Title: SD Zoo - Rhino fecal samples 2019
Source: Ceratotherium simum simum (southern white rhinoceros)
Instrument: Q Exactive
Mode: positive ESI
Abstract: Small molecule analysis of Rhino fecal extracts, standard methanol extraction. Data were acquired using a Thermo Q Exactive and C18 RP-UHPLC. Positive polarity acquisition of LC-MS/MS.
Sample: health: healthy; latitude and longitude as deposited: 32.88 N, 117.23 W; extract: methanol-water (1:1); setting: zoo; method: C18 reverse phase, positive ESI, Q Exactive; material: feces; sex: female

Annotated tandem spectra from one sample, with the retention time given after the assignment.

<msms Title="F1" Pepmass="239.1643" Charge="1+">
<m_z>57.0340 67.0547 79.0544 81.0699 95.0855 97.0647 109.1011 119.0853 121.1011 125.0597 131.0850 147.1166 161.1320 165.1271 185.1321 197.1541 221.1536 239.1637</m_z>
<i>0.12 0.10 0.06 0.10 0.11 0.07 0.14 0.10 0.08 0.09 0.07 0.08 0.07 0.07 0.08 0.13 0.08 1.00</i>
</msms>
Composition C14H23O3+; not identified further. Confidence 1.00. Eluted at 4.2 min.
Peak formulas, by exact mass: 57.0340: C3H5O+ | 67.0547: C5H7+ | 79.0544: C6H7+ | 81.0699: C6H9+ | 95.0855: C7H11+ | 97.0647: C6H9O+ | 109.1011: C8H13+ | 119.0853: C9H11+ | 121.1011: C9H13+ | 125.0597: C7H9O2+ | 131.0850: C10H11+ | 147.1166: C11H15+ | 161.1320: C12H17+ | 165.1271: C11H17O+ | 185.1321: C14H17+ | 197.1541: C12H21O2+ | 221.1536: C14H21O2+ | 239.1637: precursor

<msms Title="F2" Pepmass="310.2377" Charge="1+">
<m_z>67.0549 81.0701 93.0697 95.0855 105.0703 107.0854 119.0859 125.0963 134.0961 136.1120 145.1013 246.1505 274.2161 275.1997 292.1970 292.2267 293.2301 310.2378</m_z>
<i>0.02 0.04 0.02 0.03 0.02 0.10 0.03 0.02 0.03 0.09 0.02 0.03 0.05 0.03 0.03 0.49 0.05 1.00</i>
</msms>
Ion C18H32NO3+, likely [M+H]+ of C18H31NO3; structure open. Confidence 0.84. Eluted at 3.3 min.
Peak formulas, by exact mass: 67.0549: C5H7+ | 81.0701: C6H9+ | 95.0855: C7H11+ | 105.0703: C8H9+ | 107.0854: C8H11+ | 119.0859: C9H11+ | 134.0961: C9H12N+ | 136.1120: C9H14N+ | 274.2161: C18H28NO+ | 275.1997: C18H27O2+ | 292.2267: C18H30NO2+ | 310.2378: precursor

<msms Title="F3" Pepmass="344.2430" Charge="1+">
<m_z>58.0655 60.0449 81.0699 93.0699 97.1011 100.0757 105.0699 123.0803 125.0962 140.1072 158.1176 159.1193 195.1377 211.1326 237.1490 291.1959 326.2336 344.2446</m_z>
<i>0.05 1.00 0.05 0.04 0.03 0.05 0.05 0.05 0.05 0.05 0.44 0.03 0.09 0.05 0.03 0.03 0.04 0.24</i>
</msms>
Composition C18H34NO5+; not identified further. Confidence 0.93. Eluted at 3.6 min.
Peak formulas, by exact mass: 58.0655: C3H8N+ | 60.0449: C2H6NO+ | 81.0699: C6H9+ | 93.0699: C7H9+ | 100.0757: C5H10NO+ | 105.0699: C8H9+ | 123.0803: C8H11O+ | 125.0962: C8H13O+ | 140.1072: C8H14NO+ | 158.1176: C8H16NO2+ | 195.1377: C12H19O2+ | 211.1326: C12H19O3+ | 344.2446: precursor

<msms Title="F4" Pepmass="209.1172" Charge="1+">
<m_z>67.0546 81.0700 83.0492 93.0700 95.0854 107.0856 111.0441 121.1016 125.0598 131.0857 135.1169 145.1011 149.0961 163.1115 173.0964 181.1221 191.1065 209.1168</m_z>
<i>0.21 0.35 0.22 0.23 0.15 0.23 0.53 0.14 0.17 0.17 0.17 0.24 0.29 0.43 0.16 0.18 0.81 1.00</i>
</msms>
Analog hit: 5-(6-Methyl-6-hydroxyheptyl)furan-2(5H)-one | CC(C)(O)CCCCCC1C=CC(=O)O1 | [M+H-H2O]+ | delta +13.9793 | +O -H2. (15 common, 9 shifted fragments) That gives C12H17O3+. Treat the relationship as a lead only. Eluted at 3.5 min.
Peak formulas, by exact mass: 67.0546: C5H7+ | 81.0700: C6H9+ | 83.0492: C5H7O+ | 93.0700: C7H9+ | 95.0854: C7H11+ | 107.0856: C8H11+ | 111.0441: C6H7O2+ | 121.1016: C9H13+ | 125.0598: C7H9O2+ | 131.0857: C10H11+ | 135.1169: C10H15+ | 149.0961: C10H13O+ | 163.1115: C11H15O+ | 173.0964: C12H13O+ | 191.1065: C12H15O2+ | 209.1168: precursor

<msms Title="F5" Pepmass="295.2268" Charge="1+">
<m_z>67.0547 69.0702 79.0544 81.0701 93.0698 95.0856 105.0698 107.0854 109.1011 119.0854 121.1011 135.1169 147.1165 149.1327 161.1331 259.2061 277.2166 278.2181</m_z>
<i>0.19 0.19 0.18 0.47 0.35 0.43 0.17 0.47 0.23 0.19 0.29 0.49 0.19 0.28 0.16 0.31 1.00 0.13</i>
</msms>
Composition C18H31O3+; not identified further. Confidence 1.00. Eluted at 3.8 min.
Peak formulas, by exact mass: 67.0547: C5H7+ | 69.0702: C5H9+ | 79.0544: C6H7+ | 81.0701: C6H9+ | 93.0698: C7H9+ | 95.0856: C7H11+ | 105.0698: C8H9+ | 107.0854: C8H11+ | 109.1011: C8H13+ | 119.0854: C9H11+ | 121.1011: C9H13+ | 135.1169: C10H15+ | 147.1165: C11H15+ | 149.1327: C11H17+ | 161.1331: C12H17+ | 259.2061: C18H27O+ | 277.2166: C18H29O2+

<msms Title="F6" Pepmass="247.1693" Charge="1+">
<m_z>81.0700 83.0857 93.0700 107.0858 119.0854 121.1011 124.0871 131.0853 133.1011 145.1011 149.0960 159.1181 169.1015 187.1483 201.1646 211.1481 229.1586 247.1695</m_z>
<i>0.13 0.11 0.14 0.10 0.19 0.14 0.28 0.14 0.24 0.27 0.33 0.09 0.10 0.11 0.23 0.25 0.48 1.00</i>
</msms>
Composition C16H23O2+; not identified further. Confidence 1.00. Eluted at 4.6 min.
Peak formulas, by exact mass: 81.0700: C6H9+ | 83.0857: C6H11+ | 93.0700: C7H9+ | 107.0858: C8H11+ | 119.0854: C9H11+ | 121.1011: C9H13+ | 131.0853: C10H11+ | 133.1011: C10H13+ | 145.1011: C11H13+ | 149.0960: C10H13O+ | 169.1015: C13H13+ | 187.1483: C14H19+ | 201.1646: C15H21+ | 211.1481: C16H19+ | 229.1586: C16H21O+ | 247.1695: precursor

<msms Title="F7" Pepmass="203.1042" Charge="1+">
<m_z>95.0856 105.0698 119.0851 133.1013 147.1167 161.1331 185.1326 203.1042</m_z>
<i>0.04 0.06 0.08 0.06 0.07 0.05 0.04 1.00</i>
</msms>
Composition C11H16NaO2+; not identified further. Confidence 0.91. Eluted at 4.4 min.
Peak formulas, by exact mass: 95.0856: C7H11+ | 105.0698: C8H9+ | 119.0851: C9H11+ | 133.1013: C10H13+ | 203.1042: precursor

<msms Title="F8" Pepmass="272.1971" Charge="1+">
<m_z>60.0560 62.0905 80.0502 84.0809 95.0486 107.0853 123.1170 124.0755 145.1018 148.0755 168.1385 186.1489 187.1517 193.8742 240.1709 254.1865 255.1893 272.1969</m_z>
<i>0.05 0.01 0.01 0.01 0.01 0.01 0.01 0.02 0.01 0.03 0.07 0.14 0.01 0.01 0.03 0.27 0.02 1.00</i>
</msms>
Level 4: C13H25N3O3 | [M+H]+. Eluted at 3.2 min.
Peak formulas, by exact mass: 84.0809: C5H10N+ | 124.0755: C7H10NO+ | 148.0755: C9H10NO+ | 168.1385: C10H18NO+ | 186.1489: C10H20NO2+ | 240.1709: C12H22N3O2+ | 254.1865: C13H24N3O2+ | 272.1969: precursor

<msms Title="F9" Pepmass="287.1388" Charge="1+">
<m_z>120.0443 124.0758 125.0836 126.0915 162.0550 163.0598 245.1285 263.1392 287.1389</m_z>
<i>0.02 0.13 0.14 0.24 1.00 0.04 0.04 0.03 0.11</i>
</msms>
Composition C16H19N2O3+; not identified further. Confidence 0.99. Eluted at 3.5 min.
Peak formulas, by exact mass: 124.0758: C7H10NO+ | 126.0915: C7H12NO+ | 162.0550: C9H8NO2+ | 287.1389: precursor

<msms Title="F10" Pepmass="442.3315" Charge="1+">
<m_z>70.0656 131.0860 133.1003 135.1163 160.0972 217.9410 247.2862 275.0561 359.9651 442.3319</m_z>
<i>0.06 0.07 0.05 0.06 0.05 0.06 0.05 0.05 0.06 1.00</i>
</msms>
Composition C28H44NO3+; not identified further. Confidence 0.91. Eluted at 3.8 min.
Peak formulas, by exact mass: 70.0656: C4H8N+ | 131.0860: C10H11+ | 133.1003: C10H13+ | 135.1163: C10H15+ | 160.0972: C7H14NO3+ | 442.3319: precursor

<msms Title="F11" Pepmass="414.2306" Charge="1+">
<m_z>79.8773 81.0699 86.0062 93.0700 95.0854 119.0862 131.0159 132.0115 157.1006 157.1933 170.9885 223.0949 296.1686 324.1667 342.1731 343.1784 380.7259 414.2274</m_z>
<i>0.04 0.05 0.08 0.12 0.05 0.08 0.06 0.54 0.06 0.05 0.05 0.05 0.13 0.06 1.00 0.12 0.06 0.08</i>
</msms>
Composition C21H36NO5S+; not identified further. Confidence 0.93. Eluted at 4.2 min.
Peak formulas, by exact mass: 81.0699: C6H9+ | 86.0062: C3H4NS+ | 93.0700: C7H9+ | 95.0854: C7H11+ | 119.0862: C9H11+ | 131.0159: C5H7O2S+ | 132.0115: C4H6NO2S+ | 157.1006: C12H13+ | 296.1686: C16H26NO2S+ | 342.1731: C17H28NO4S+ | 414.2274: precursor

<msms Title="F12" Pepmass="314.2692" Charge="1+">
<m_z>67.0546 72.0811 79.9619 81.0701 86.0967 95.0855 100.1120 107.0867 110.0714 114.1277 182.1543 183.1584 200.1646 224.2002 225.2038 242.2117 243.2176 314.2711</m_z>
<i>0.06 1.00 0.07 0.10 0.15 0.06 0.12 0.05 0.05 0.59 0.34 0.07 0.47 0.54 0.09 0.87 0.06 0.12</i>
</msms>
Composition C18H36NO3+; not identified further. Confidence 0.99. Eluted at 4.5 min.
Peak formulas, by exact mass: 67.0546: C5H7+ | 72.0811: C4H10N+ | 81.0701: C6H9+ | 86.0967: C5H12N+ | 95.0855: C7H11+ | 100.1120: C6H14N+ | 114.1277: C7H16N+ | 182.1543: C11H20NO+ | 200.1646: C11H22NO2+ | 224.2002: C14H26NO+ | 242.2117: C14H28NO2+ | 314.2711: precursor

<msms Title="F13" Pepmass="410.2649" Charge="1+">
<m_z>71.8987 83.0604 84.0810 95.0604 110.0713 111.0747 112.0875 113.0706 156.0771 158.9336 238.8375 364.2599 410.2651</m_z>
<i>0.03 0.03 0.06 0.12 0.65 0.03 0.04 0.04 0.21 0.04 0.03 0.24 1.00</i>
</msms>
Ion C21H36N3O5+, likely [M+H]+ of C21H35N3O5; structure open. Class: Carboxylic acids and derivatives. Confidence 0.95. Eluted at 3.3 min.
Peak formulas, by exact mass: 83.0604: C4H7N2+ | 84.0810: C5H10N+ | 95.0604: C5H7N2+ | 110.0713: C5H8N3+ | 112.0875: C5H10N3+ | 113.0706: C5H9N2O+ | 156.0771: C6H10N3O2+ | 364.2599: C20H34N3O3+ | 410.2651: precursor
Structure candidates for C21H35N3O5 [M+H]+, most likely first: O=C(O)CCCCCCCCCCCCCC(=O)NC(Cc1cnc[nH]1)C(=O)O (in silico) (0.21) | other (0.79)

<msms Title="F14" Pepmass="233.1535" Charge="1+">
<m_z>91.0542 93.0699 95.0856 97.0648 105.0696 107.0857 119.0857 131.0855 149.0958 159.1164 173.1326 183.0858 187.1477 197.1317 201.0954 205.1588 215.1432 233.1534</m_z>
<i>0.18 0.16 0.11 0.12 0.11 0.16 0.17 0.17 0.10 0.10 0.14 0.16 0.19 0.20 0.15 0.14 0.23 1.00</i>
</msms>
Composition C15H21O2+; not identified further. Confidence 1.00. Eluted at 3.8 min.
Peak formulas, by exact mass: 91.0542: C7H7+ | 93.0699: C7H9+ | 95.0856: C7H11+ | 97.0648: C6H9O+ | 105.0696: C8H9+ | 107.0857: C8H11+ | 119.0857: C9H11+ | 131.0855: C10H11+ | 149.0958: C10H13O+ | 159.1164: C12H15+ | 173.1326: C13H17+ | 187.1477: C14H19+ | 197.1317: C15H17+ | 205.1588: C14H21O+ | 215.1432: C15H19O+ | 233.1534: precursor

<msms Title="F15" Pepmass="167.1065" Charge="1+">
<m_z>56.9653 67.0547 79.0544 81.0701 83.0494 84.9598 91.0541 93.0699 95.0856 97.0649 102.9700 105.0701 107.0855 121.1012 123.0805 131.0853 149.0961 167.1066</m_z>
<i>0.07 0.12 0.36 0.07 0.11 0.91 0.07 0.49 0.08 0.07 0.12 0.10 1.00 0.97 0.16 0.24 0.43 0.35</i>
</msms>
Composition C10H15O2+; not identified further. Confidence 1.00. Eluted at 3.7 min.
Peak formulas, by exact mass: 67.0547: C5H7+ | 79.0544: C6H7+ | 81.0701: C6H9+ | 83.0494: C5H7O+ | 91.0541: C7H7+ | 93.0699: C7H9+ | 95.0856: C7H11+ | 97.0649: C6H9O+ | 105.0701: C8H9+ | 107.0855: C8H11+ | 121.1012: C9H13+ | 123.0805: C8H11O+ | 131.0853: C10H11+ | 149.0961: C10H13O+ | 167.1066: precursor

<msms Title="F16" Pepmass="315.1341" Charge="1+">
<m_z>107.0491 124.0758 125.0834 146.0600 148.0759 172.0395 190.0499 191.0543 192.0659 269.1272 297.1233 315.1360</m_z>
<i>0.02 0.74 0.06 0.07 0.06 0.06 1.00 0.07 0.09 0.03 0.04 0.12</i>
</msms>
Ion C17H19N2O4+, likely [M+H]+ of C17H18N2O4; structure open. Confidence 0.74. Eluted at 3.1 min.
Peak formulas, by exact mass: 124.0758: C7H10NO+ | 146.0600: C9H8NO+ | 148.0759: C9H10NO+ | 172.0395: C10H6NO2+ | 190.0499: C10H8NO3+ | 192.0659: C10H10NO3+ | 297.1233: C17H17N2O3+ | 315.1360: precursor

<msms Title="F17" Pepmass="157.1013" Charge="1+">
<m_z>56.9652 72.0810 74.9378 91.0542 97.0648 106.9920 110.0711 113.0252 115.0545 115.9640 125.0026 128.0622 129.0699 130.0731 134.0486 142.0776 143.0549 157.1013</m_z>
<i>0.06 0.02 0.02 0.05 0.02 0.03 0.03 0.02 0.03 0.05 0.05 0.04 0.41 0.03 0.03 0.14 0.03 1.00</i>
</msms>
Composition C12H13+; not identified further. Confidence 1.00. Eluted at 4.0 min.
Peak formulas, by exact mass: 91.0542: C7H7+ | 115.0545: C9H7+ | 128.0622: C10H8+• | 129.0699: C10H9+ | 142.0776: C11H10+• | 157.1013: precursor

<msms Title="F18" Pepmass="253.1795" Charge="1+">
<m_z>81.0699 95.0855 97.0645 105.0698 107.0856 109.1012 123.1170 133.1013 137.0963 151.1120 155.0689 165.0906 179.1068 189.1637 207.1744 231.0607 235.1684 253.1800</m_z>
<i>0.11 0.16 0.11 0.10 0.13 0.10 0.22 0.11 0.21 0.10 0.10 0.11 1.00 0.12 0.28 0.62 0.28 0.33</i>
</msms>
Ion C15H25O3+, likely [M+H]+ of C15H24O3; structure open. Confidence 0.92. Eluted at 3.6 min.
Peak formulas, by exact mass: 81.0699: C6H9+ | 95.0855: C7H11+ | 97.0645: C6H9O+ | 105.0698: C8H9+ | 107.0856: C8H11+ | 109.1012: C8H13+ | 123.1170: C9H15+ | 133.1013: C10H13+ | 137.0963: C9H13O+ | 151.1120: C10H15O+ | 165.0906: C10H13O2+ | 179.1068: C11H15O2+ | 189.1637: C14H21+ | 207.1744: C14H23O+ | 235.1684: C15H23O2+ | 253.1800: precursor

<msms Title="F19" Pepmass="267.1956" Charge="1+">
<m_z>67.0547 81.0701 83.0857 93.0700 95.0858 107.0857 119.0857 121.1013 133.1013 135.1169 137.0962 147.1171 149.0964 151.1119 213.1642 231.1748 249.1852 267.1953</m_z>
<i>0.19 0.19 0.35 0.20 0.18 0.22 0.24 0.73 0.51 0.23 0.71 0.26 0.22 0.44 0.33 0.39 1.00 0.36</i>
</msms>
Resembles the [M+H-2H2O]+ spectrum of FA 18:2;O3 (m/z 293.2111); the precursor differs by -C2H2. (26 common, 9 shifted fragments) That gives C16H27O3+. The formula is firmer than the structure. Eluted at 4.4 min.
Peak formulas, by exact mass: 67.0547: C5H7+ | 81.0701: C6H9+ | 83.0857: C6H11+ | 93.0700: C7H9+ | 95.0858: C7H11+ | 107.0857: C8H11+ | 119.0857: C9H11+ | 121.1013: C9H13+ | 133.1013: C10H13+ | 135.1169: C10H15+ | 137.0962: C9H13O+ | 147.1171: C11H15+ | 149.0964: C10H13O+ | 151.1119: C10H15O+ | 213.1642: C16H21+ | 231.1748: C16H23O+ | 249.1852: C16H25O2+ | 267.1953: precursor

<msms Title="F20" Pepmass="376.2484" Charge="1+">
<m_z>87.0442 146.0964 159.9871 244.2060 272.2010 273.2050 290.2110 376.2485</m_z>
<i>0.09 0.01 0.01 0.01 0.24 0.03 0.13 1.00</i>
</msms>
Best ion formula, uncertain: C22H34NO4+. Confidence 0.70. Eluted at 4.1 min.
Peak formulas, by exact mass: 87.0442: C4H7O2+ | 146.0964: C10H12N+ | 244.2060: C17H26N+ | 272.2010: C18H26NO+ | 290.2110: C18H28NO2+ | 376.2485: precursor
